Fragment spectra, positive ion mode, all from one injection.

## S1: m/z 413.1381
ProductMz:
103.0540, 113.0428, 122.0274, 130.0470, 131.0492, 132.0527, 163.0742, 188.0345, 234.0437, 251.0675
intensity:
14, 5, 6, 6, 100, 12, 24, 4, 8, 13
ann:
C8H7+, -, C3H8NO2S+, -, C9H7O+, -, C10H11O2+, C10H6NO3+, C8H12NO5S+ loss of C10H13NO2, C8H15N2O5S+ loss of C10H10O2
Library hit: COc1cc(C=CCNC(CCC(=O)NC(CS)C(=O)O)C(=O)O)ccc1O; C18H24N2O7S; [M+H]+. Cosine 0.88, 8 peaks. Retention 216 s.

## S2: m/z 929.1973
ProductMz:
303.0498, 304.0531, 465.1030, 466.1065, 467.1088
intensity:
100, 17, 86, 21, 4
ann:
C15H11O7+, -, C21H21O12+, -, -
Ion formula C42H41O24+; adduct and structure open. Likely class: Flavonoids. Retention 242 s.

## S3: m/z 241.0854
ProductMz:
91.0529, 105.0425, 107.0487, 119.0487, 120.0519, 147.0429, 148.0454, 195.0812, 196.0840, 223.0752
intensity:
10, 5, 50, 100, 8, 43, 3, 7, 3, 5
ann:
-, -, C7H7O+ loss of C8H6O2, C8H7O+ loss of C7H6O2, -, C9H7O2+ loss of C6H6O, -, C14H11O+ loss of CH2O2, -, C15H11O2+ loss of H2O
Ion formula C15H13O3+; adduct and structure open. Retention 262 s.
Candidates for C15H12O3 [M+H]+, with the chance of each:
- 3-(4-hydroxyphenyl)-2,3-dihydrochromen-4-one, O=C1c2ccccc2OCC1c1ccc(O)cc1 (0.17)
- 3-(4-hydroxyphenyl)-3,4-dihydrochromen-2-one, O=C1Oc2ccccc2CC1c1ccc(O)cc1 (0.03)
- not listed (0.80)

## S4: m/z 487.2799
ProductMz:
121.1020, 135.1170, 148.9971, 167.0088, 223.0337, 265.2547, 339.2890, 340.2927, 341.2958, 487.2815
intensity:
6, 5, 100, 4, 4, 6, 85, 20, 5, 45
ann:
C9H13+, C10H15+, C2H7NaO4P+, -, C5H13NaO6P+, -, C21H39O3+ loss of C2H6NaO4P, -, -, C23H45NaO7P+ precursor
C23H45NaO7P+; most likely C23H45O7P as [M+Na]+. No structure assigned. Likely class: Glycerophospholipids. Retention 476 s.
Candidates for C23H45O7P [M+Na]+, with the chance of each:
- CCCCCCCCC=CCCCCCCCC(=O)OCC(O)COP(=O)(O)OCC (0.45)
- CCCCCCCCC=CCCCCCCCC(=O)OCC(O)COP(=O)(OC)OC (0.25)
- not listed (0.30)

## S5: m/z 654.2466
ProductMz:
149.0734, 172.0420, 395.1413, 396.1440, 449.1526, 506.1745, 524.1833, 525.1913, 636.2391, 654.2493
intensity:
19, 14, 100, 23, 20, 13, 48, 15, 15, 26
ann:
C5H13N2OS+, -, -, -, -, -, -, -, C32H33F3N7O2S+ loss of H2O, C32H35F3N7O3S+ precursor
Level 4: C32H34F3N7O3S | [M+H]+. Retention 201 s.

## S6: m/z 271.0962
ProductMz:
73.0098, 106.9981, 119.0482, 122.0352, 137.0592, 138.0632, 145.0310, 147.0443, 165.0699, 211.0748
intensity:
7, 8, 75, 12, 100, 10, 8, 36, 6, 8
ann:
-, -, C8H7O+ loss of C8H8O3, C7H6O2+•, C8H9O2+ loss of C8H6O2, -, -, C9H7O2+ loss of C7H8O2, C13H9+ loss of C3H6O4, C14H11O2+ loss of C2H4O2
Ion formula C16H15O4+; adduct and structure open. Retention 265 s.

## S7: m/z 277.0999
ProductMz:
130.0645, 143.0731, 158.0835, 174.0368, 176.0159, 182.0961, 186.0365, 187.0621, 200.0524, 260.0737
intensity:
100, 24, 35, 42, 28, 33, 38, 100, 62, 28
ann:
C9H8N+ loss of C5H9NO2S, C10H9N+•, C10H10N2+•, C10H8NS+ loss of C4H9NO2, C9H6NOS+ loss of C5H11NO, C13H12N+ loss of CH5NO2S, C11H8NS+ loss of C3H9NO2, C11H9NO2+•, C12H10NS+ loss of C2H7NO2, C14H14NO2S+ loss of NH3
Level 4: C14H16N2O2S | [M+H]+. Retention 229 s.

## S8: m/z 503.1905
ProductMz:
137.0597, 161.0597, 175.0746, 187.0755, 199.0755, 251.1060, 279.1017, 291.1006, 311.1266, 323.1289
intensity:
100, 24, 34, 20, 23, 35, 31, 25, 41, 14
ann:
C8H9O2+, C10H9O2+, C11H11O2+, C12H11O2+, C13H11O2+, C17H15O2+, C18H15O3+, C19H15O3+, C19H19O4+ loss of C7H12O6, C20H19O4+ loss of C6H12O6
Ion formula C26H31O10+; adduct and structure open. Retention 226 s.

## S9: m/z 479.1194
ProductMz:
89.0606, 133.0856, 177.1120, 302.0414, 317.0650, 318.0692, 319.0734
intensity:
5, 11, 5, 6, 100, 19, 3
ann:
C4H9O2+, C6H13O3+, -, -, C16H13O7+ loss of C6H10O5, -, -
Ion formula C22H23O12+; adduct and structure open. Likely class: Flavonoids. Retention 216 s.

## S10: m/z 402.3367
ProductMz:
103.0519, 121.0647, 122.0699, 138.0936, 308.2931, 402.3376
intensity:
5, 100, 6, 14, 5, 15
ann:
-, C8H9O+, -, -, C20H38NO+ loss of C6H6O, C26H44NO2+ precursor
Ion formula C26H44NO2+; adduct and structure open. Likely class: Phenols. Retention 524 s.

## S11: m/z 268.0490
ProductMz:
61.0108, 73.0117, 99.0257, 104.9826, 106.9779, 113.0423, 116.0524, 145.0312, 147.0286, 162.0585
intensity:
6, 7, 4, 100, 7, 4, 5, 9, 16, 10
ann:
C2H5S+, -, -, C3H5S2+ loss of C6H13NO2S, -, C6H9S+ loss of C3H9NO2S2, C5H10NS+ loss of C4H8O2S2, C6H9O2S+ loss of C3H9NS2, C6H11S2+ loss of C3H7NO2S, C6H12NO2S+ loss of C3H6S2
C9H18NO2S3+; most likely C9H17NO2S3 as [M+H]+. No structure assigned. Retention 257 s.
Candidates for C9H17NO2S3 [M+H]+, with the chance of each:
- C=CCSSC(CC)SCC(N)C(=O)O (in silico) (0.17)
- not listed (0.83)

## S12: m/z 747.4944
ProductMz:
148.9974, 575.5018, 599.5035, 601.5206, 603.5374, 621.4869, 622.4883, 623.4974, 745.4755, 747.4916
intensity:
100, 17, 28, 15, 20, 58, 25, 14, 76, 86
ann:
C2H7NaO4P+, -, -, C39H69O4+ loss of C2H4NaO4P, -, -, -, C39H68NaO4+ loss of C2H5O4P, -, C41H73NaO8P+ precursor
CCCCCC=CCC=CCCCCCCCC(=O)OCC(COP(=O)(O)OCC)OC(=O)CCCCCCCC=CCC=CCCCCC or a close isomer (C41H73O8P, [M+Na]+). Likely class: Glycerophospholipids. Retention 596 s.
Candidates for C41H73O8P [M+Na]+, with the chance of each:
- CCCCCC=CCC=CCCCCCCCC(=O)OCC(COP(=O)(O)OCC)OC(=O)CCCCCCCC=CCC=CCCCCC (0.20)
- CCCCCC=CCC=CCC=CCC=CCCCC(=O)OC(COC(=O)CCCCCCCCCCCCCCC)COP(=O)(O)OCC (0.09)
- CCCCC=CCC=CCCCCCCCC(=O)OCC(COP(=O)(O)OCC)OC(=O)CCCCCCCC=CCC=CCCCCCC (0.03)
- not listed (0.68)

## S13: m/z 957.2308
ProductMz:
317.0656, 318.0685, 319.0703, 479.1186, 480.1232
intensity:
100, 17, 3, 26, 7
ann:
C16H13O7+, -, -, C22H23O12+, -
Ion formula C44H45O24+; adduct and structure open. Retention 252 s.
Candidates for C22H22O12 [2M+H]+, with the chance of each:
- Isorhamnetin-3-O-glucoside, COc1cc(-c2oc3cc(O)cc(O)c3c(=O)c2OC2OC(CO)C(O)C(O)C2O)ccc1O (0.09)
- Rhamnetin 3-galactoside, COc1cc(O)c2c(=O)c(OC3OC(CO)C(O)C(O)C3O)c(-c3ccc(O)c(O)c3)oc2c1 (0.05)
- not listed (0.86)

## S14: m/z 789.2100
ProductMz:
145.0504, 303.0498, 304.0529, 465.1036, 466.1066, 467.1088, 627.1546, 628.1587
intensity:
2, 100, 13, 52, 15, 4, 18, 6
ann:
-, C15H11O7+, -, C21H21O12+, -, -, C27H31O17+ loss of C6H10O5, -
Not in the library, but it fragments like a known compound (CC1OC(OCC2OC(Oc3c(-c4ccc(O)c(O)c4)oc4cc(OC5OC(CO)C(O)C(O)C5O)cc(O)c4c3=O)C(O)C(O)C2O)C(O)C(O)C1O) offset by +15.9949 = +O. Likely C33H40O22, observed as [M+H]+. Reads as an extra oxygen (hydroxylated or oxidized form). Treat the relationship as a lead only. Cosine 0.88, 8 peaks. Retention 169 s.

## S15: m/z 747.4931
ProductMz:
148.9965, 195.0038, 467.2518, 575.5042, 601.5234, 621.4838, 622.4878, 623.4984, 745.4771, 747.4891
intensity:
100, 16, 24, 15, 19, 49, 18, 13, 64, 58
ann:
C2H7NaO4P+, -, -, C37H67O4+ loss of C4H6NaO4P, -, -, -, C39H68NaO4+ loss of C2H5O4P, -, C41H73NaO8P+ precursor
C41H73NaO8P+; most likely C41H73O8P as [M+Na]+. No structure assigned. Likely class: Glycerophospholipids. Retention 631 s.
Candidates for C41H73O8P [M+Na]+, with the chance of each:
- CCCCCC=CCC=CCCCCCCCC(=O)OCC(COP(=O)(O)OCC)OC(=O)CCCCCCCC=CCC=CCCCCC (0.30)
- CCCCCC=CCC=CCC=CCC=CCCCC(=O)OC(COC(=O)CCCCCCCCCCCCCCC)COP(=O)(O)OCC (0.11)
- not listed (0.59)

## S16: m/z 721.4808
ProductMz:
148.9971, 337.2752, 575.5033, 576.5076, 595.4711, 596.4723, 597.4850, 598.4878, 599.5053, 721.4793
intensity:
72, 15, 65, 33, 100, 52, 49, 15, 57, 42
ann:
C2H7NaO4P+, C21H37O3+, -, -, -, -, C37H66NaO4+ loss of C2H5O4P, -, -, C39H71NaO8P+ precursor
CCC=CCC=CCC=CCCCCCCCC(=O)OC(COC(=O)CCCCCCCCCCCCCCC)COP(=O)(O)OCC or a close isomer (C39H71O8P, [M+Na]+). Likely class: Glycerophospholipids. Retention 540 s.
Candidates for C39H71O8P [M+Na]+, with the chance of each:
- CCC=CCC=CCC=CCCCCCCCC(=O)OC(COC(=O)CCCCCCCCCCCCCCC)COP(=O)(O)OCC (0.31)
- CCCC=CCC=CCCCCCCCC(=O)OC(COC(=O)CCCCCCCC=CCCCCCCCC)COP(=O)(O)OCC (0.04)
- CCC=CCC=CCC=CCCCCCCCCCC(=O)OC(COC(=O)CCCCCCCCCCCCC)COP(=O)(O)OCC (0.03)
- not listed (0.62)

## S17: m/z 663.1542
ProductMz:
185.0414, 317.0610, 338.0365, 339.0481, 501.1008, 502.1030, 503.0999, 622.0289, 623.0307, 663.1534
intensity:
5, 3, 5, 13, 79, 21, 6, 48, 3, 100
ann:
C6H10NaO5+, -, -, -, -, -, -, -, -, C28H32NaO17+ precursor
Isorhamnetin-3,7-di-O-glucoside, COc1cc(-c2oc3cc(OC4OC(CO)C(O)C(O)C4O)cc(O)c3c(=O)c2OC2OC(CO)C(O)C(O)C2O)ccc1O or a close isomer (C28H32O17, [M+Na]+). Likely class: Flavonoids. Retention 218 s.
Candidates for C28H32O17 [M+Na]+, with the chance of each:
- Isorhamnetin-3,7-di-O-glucoside, COc1cc(-c2oc3cc(OC4OC(CO)C(O)C(O)C4O)cc(O)c3c(=O)c2OC2OC(CO)C(O)C(O)C2O)ccc1O (0.10)
- COc1ccc(-c2cc(=O)c3c(O)c(OC4OC(CO)C(O)C(O)C4O)c(O)c(OC4OC(CO)C(O)C(O)C4O)c3o2)cc1 (0.05)
- COc1cc(-c2oc3cc(O)cc(O)c3c(=O)c2OC2OC(CO)C(O)C(O)C2O)ccc1OC1OC(CO)C(O)C(O)C1O (0.04)
- not listed (0.81)

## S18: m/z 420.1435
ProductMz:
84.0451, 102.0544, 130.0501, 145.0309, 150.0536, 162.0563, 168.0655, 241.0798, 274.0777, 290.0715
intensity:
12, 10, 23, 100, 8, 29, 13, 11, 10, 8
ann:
C4H6NO+, C4H8NO2+, C5H8NO3+, C6H9O2S+, C8H8NO2+, -, C8H10NO3+, C14H13N2S+ loss of C2H13NO8, -, -
C16H26N3O8S+; most likely C16H25N3O8S as [M+H]+. No structure assigned. Likely class: Carboxylic acids and derivatives. Retention 111 s.
Candidates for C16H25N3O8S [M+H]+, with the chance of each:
- C=CCSCC(NC(=O)CCC(NC(=O)CCC(N)C(=O)O)C(=O)O)C(=O)O (in silico) (0.22)
- not listed (0.78)

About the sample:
Source given for the study: food metagenome
MS platform: maXis
Setting: solid material, frozen
Food category: food_source_plant
Material: Onions_mature_raw
Method: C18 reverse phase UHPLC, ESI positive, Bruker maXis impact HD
Extract: ethanol-water (19:1)
Study: GFOP - Food - Beverage - Data set 1
